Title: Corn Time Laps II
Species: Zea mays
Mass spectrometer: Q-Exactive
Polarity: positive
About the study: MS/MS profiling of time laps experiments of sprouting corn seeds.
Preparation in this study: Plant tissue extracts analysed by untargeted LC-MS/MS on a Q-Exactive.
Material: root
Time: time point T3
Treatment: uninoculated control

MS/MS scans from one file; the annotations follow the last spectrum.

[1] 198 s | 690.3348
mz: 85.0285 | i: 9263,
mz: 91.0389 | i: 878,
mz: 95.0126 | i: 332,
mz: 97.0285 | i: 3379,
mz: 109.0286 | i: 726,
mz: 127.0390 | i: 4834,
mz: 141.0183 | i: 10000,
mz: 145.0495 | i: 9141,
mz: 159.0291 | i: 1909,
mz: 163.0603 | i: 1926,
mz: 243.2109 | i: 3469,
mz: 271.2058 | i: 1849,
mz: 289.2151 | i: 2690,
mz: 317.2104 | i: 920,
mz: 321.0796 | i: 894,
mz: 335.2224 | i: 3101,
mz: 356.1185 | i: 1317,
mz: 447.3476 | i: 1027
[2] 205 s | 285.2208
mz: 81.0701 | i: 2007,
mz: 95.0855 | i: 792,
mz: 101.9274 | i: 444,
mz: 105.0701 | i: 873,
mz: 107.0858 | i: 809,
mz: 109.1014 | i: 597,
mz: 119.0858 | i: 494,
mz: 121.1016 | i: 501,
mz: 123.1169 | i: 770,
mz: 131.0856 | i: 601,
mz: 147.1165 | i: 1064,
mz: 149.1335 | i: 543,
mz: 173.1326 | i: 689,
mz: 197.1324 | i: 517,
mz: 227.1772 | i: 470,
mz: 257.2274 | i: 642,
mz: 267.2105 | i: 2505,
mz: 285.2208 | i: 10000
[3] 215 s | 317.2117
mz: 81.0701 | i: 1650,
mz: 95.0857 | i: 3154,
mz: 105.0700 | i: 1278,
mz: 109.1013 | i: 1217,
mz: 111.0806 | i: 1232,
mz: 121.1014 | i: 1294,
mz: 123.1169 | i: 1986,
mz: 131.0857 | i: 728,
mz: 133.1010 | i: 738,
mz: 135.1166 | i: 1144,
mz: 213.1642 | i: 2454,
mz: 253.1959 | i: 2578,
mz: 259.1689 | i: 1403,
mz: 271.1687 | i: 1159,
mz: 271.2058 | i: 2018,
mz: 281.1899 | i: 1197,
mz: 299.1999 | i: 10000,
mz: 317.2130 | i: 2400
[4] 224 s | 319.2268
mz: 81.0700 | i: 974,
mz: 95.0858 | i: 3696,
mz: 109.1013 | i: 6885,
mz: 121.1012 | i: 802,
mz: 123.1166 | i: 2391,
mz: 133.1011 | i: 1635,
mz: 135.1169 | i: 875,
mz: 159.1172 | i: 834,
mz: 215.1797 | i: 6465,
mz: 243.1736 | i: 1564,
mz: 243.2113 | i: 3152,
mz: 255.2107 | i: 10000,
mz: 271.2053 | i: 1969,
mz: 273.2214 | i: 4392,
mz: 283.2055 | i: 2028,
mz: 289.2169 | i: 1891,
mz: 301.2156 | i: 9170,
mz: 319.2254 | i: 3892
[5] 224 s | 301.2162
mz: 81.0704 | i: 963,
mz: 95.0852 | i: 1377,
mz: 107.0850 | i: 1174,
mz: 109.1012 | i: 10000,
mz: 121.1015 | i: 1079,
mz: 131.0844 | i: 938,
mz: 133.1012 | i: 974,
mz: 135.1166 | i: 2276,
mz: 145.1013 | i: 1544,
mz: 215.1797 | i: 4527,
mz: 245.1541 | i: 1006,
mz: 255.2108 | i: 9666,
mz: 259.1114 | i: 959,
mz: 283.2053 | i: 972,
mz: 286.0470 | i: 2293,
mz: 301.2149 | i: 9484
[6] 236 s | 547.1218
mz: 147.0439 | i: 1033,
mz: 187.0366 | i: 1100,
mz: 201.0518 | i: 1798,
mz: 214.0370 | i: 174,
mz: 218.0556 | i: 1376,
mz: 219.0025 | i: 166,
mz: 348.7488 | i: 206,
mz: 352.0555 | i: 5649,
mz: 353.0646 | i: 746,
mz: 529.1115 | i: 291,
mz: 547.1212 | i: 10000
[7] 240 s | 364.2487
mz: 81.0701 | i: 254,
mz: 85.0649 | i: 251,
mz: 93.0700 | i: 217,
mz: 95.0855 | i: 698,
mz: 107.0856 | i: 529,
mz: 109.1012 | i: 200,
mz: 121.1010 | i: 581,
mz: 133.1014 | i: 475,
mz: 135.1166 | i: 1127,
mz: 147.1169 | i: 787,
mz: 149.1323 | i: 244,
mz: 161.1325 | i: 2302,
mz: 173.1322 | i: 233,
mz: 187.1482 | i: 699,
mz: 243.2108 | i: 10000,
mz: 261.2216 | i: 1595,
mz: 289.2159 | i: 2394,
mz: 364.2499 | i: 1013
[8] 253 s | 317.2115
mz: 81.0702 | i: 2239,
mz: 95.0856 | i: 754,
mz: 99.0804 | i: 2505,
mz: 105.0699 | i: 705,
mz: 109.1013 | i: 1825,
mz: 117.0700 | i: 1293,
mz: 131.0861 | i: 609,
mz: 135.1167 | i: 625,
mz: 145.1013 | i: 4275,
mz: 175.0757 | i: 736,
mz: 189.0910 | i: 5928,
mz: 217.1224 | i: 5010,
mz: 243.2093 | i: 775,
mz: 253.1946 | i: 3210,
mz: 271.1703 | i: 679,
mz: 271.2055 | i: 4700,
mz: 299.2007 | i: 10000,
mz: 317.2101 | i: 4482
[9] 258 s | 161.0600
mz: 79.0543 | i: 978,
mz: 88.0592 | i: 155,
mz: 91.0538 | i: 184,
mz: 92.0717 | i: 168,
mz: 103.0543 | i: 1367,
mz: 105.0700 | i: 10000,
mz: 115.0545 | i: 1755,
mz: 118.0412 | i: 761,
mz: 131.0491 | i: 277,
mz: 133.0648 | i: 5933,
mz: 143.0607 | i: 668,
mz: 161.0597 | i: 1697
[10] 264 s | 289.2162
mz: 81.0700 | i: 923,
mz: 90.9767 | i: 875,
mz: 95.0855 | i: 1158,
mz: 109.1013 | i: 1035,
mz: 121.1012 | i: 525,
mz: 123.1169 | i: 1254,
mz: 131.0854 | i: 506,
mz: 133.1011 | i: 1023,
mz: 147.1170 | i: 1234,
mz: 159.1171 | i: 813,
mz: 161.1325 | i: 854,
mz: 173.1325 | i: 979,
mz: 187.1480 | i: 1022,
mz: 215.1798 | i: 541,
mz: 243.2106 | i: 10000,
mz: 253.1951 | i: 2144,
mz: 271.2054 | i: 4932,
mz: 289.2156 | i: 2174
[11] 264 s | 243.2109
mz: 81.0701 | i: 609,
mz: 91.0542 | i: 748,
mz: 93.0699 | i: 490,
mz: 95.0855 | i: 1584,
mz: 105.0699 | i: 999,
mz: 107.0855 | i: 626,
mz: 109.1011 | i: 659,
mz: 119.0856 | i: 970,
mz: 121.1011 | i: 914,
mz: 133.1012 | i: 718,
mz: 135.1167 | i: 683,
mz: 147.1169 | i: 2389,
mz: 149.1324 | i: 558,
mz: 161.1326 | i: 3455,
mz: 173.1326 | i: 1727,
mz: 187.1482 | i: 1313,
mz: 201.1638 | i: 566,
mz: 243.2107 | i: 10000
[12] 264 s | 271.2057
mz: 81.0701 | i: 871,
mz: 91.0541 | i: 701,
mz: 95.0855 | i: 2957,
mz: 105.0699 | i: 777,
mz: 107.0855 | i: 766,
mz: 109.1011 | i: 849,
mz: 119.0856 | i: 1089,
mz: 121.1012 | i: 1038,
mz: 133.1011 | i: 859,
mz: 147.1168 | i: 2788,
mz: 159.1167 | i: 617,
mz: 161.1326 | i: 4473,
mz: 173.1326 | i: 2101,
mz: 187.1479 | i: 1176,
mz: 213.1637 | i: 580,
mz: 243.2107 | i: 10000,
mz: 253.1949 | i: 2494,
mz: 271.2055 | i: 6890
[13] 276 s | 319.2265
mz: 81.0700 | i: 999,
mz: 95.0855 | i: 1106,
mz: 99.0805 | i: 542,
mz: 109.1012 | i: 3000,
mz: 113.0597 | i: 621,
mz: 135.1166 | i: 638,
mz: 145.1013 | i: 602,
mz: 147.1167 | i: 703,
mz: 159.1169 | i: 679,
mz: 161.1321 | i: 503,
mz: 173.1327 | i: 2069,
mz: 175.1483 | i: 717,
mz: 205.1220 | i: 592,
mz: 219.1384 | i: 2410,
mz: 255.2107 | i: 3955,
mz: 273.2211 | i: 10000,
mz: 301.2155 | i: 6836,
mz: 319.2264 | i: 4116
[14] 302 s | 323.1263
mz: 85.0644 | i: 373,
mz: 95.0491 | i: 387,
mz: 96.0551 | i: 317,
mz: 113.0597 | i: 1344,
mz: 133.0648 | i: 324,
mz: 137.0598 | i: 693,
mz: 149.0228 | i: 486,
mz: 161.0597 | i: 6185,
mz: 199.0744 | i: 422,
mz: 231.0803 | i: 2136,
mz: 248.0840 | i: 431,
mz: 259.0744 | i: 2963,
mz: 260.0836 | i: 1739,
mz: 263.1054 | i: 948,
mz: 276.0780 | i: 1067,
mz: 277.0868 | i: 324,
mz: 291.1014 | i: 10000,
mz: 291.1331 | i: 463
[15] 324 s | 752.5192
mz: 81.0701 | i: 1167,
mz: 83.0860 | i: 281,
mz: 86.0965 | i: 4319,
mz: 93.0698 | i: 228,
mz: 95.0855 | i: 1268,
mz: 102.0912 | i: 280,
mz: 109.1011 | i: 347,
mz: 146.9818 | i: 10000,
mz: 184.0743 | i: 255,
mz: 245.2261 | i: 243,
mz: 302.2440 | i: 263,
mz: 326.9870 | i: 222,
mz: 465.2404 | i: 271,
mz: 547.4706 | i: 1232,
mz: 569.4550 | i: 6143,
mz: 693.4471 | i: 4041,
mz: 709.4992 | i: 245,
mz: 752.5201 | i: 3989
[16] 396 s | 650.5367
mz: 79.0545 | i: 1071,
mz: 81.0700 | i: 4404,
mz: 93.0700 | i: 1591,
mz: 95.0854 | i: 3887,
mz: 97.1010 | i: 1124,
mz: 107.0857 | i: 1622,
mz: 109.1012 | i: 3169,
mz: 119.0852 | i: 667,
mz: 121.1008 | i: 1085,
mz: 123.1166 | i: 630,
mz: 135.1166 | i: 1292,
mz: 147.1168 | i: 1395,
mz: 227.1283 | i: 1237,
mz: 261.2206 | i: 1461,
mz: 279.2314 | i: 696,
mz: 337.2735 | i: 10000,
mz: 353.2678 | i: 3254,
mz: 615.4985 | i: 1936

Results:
1 (690.3348): C32H52NO15+; most likely C32H48O15 as [M+NH4]+. No structure assigned. Confidence 0.98.
2 (285.2208): Ion formula C20H29O+; adduct and structure open. Confidence 0.99.
3 (317.2117): Level 3: related to the [M+H-H2O]+ ion of 12,15-dihydroxy-7-methyl-8-oxabicyclo[11.3.0]hexadeca-2,10-dien-9-one, CC1CCCC=CC2CC(O)CC2C(O)C=CC(=O)O1, with +C4H6 (+54.0470 Da). (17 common, 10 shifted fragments) That gives C20H29O3+. The formula is firmer than the structure.
4 (319.2268): Ion formula C20H31O3+; adduct and structure open.
5 (301.2162): Ion formula C20H29O2+; adduct and structure open.
6 (547.1218): C27H24NaO11+; most likely C27H24O11 as [M+Na]+. No structure assigned. Confidence 0.95.
7 (364.2487): Ion formula C21H34NO4+; adduct and structure open. Class: Carboxylic acids and derivatives.
8 (317.2115): Ion formula C20H29O3+; adduct and structure open. Confidence 0.99.
9 (161.0600): Ion formula C10H9O2+; adduct and structure open. Confidence 1.00.
10 (289.2162): Ion formula C19H29O2+; adduct and structure open.
11 (243.2109): Ion formula C18H27+; adduct and structure open. Confidence 1.00. Co-elutes with 10, which gives this ion as a fragment: possibly formed in the source.
12 (271.2057): Ion formula C19H27O+; adduct and structure open. Class: Steroids and steroid derivatives. Confidence 1.00. Co-elutes with 10, which gives this ion as a fragment: possibly formed in the source.
13 (319.2265): Ion formula C20H31O3+; adduct and structure open. Confidence 1.00.
Candidates, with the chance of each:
  Isosteviol, CC12CCC3C(CCC4C(C)(C(=O)O)CCCC34C)(CC1=O)C2 as [M+H]+, p=0.14
  CC1(C(=O)O)CCCC2(C)C3CCC4CC3(CCC12)CC4(O)CO as [M+H-H2O]+, p=0.06
  Steviol, C=C1CC23CCC4C(C)(C(=O)O)CCCC4(C)C2CCC1(O)C3 as [M+H]+, p=0.05
  other, p=0.75
14 (323.1263): Ion formula C20H19O4+; adduct and structure open. Confidence 1.00.
15 (752.5192): C40H76NNaO8P+; most likely C40H76NO8P as [M+Na]+. No structure assigned. Class: Glycerophospholipids. Confidence 0.96.
16 (650.5367): C39H72NO6+; most likely C39H68O6 as [M+NH4]+. No structure assigned. Class: Glycerolipids. Confidence 0.96.
